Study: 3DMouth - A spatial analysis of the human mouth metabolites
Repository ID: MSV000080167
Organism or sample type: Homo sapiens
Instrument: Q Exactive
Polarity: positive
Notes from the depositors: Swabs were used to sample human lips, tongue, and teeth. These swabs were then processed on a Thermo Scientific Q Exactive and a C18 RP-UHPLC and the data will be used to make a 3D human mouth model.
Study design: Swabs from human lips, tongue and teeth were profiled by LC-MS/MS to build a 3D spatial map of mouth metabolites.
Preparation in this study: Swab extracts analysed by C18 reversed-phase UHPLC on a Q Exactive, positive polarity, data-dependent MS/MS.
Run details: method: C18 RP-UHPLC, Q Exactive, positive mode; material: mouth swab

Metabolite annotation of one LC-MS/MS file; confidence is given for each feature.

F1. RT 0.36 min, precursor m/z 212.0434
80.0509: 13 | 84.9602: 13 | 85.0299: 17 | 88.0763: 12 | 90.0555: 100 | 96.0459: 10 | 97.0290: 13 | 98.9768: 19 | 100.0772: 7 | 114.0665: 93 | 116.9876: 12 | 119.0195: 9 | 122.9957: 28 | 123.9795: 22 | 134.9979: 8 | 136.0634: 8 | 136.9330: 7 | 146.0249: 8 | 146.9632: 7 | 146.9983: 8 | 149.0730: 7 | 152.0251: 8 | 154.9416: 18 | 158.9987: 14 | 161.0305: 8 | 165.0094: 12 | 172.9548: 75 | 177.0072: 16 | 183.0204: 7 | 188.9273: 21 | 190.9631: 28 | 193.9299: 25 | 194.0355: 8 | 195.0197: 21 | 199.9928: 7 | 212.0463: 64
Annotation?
Likely formula C4H10N3O5P ([M+H]+, ion C4H11N3O5P+). Likely class: Carboxylic acids and derivatives.
Possible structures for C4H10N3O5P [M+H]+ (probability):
  Phosphocreatine, CN(CC(=O)O)C(=N)NP(=O)(O)O (40%)
  not listed (60%)

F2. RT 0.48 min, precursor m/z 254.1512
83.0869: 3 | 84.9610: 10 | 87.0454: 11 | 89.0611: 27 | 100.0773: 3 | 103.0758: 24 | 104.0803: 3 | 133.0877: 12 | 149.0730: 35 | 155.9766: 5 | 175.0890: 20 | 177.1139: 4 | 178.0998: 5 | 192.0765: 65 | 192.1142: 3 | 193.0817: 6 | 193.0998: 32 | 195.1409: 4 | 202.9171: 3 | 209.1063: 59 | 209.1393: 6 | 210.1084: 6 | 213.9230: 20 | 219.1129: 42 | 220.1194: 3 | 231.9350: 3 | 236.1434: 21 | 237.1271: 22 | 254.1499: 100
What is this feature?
Fragments: 219.1129 C12H15N2O2+, 193.0998 C10H13N2O2+, 192.0765 C9H10N3O2+, 149.0730 C8H9N2O+. C12H20N3O3+ fits the precursor and fragments; [M+H]+ of C12H19N3O3. Structure not assigned.

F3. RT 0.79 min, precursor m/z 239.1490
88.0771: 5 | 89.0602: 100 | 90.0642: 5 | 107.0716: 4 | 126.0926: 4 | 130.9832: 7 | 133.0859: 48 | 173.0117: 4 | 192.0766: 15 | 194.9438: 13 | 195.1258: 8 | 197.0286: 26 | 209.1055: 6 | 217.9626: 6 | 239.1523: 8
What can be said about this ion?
Fragments: 195.1258 C8H19O5+, 107.0716 C4H11O3+, 89.0602 C4H9O2+. Likely formula C10H22O6 ([M+H]+, ion C10H23O6+).
Possible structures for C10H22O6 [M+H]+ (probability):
  pentaethylene glycol, OCCOCCOCCOCCOCCO (40%)
  not listed (60%)

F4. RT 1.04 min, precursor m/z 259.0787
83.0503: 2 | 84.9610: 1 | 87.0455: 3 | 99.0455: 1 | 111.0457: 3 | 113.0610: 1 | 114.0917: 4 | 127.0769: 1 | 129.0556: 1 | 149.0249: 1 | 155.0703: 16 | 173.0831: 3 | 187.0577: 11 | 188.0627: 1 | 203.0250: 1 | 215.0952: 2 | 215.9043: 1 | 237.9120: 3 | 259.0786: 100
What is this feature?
Unassigned.

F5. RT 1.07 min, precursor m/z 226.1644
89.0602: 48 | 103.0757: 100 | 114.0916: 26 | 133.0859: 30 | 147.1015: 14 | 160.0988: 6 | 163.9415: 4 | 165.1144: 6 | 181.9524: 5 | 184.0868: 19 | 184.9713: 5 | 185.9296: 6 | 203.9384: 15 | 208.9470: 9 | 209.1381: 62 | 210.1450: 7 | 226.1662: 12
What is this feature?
Fragments: 209.1381 C9H21O5+, 147.1015 C7H15O3+, 103.0757 C5H11O2+, 89.0602 C4H9O2+. The ion is C9H24NO5+. Likely class: Organooxygen compounds.

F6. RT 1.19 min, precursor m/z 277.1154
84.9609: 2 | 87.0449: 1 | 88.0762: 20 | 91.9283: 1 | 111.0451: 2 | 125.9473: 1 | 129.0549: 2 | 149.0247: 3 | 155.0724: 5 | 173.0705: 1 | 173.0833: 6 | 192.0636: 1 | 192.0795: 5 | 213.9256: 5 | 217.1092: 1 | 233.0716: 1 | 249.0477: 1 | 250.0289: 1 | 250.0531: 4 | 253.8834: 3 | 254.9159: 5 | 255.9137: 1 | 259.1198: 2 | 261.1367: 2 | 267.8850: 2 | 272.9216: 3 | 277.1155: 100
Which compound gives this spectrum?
Likely formula C12H18N2O4 ([M+Na]+, ion C12H18N2NaO4+). Likely class: Benzene and substituted derivatives. Another ion of the same compound would help confirm this.

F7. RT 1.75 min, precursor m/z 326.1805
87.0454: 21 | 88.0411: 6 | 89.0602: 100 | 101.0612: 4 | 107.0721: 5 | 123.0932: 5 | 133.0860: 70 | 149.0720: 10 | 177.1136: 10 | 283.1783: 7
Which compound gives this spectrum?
Assigned ions: 89.0602 C4H9O2+, 87.0454 C4H7O2+. The ion is C13H28NO8+.

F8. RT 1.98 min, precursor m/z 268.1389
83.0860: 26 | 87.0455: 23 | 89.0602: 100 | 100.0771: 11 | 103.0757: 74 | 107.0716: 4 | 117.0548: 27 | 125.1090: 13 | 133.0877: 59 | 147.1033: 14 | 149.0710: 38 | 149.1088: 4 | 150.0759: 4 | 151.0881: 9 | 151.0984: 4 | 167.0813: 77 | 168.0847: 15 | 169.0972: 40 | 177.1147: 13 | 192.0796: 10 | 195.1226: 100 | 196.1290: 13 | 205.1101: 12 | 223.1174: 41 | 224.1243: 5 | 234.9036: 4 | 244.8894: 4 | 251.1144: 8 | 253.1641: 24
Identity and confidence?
Assigned ions: 223.1174 C9H19O6+, 195.1226 C8H19O5+, 103.0757 C5H11O2+, 89.0602 C4H9O2+. The ion is C10H22NO7+. Likely class: Carboxylic acids and derivatives.

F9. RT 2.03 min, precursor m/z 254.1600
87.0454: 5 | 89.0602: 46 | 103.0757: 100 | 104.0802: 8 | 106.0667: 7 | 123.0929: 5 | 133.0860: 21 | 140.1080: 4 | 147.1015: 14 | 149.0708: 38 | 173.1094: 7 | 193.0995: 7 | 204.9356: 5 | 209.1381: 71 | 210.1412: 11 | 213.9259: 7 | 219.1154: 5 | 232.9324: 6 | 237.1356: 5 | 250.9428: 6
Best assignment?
Assigned ions: 209.1381 C9H21O5+, 103.0757 C5H11O2+, 89.0602 C4H9O2+. The ion is C10H24NO6+. Likely class: Carboxylic acids and derivatives.

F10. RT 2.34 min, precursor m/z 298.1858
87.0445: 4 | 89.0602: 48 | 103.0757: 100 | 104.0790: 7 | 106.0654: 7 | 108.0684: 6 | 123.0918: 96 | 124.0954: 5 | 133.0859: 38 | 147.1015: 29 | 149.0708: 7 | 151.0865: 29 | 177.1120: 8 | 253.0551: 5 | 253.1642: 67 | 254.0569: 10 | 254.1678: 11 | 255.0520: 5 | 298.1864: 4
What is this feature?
Main product ions: 253.1642 C11H25O6+, 147.1015 C7H15O3+, 103.0757 C5H11O2+, 89.0602 C4H9O2+. The ion is C12H28NO7+.
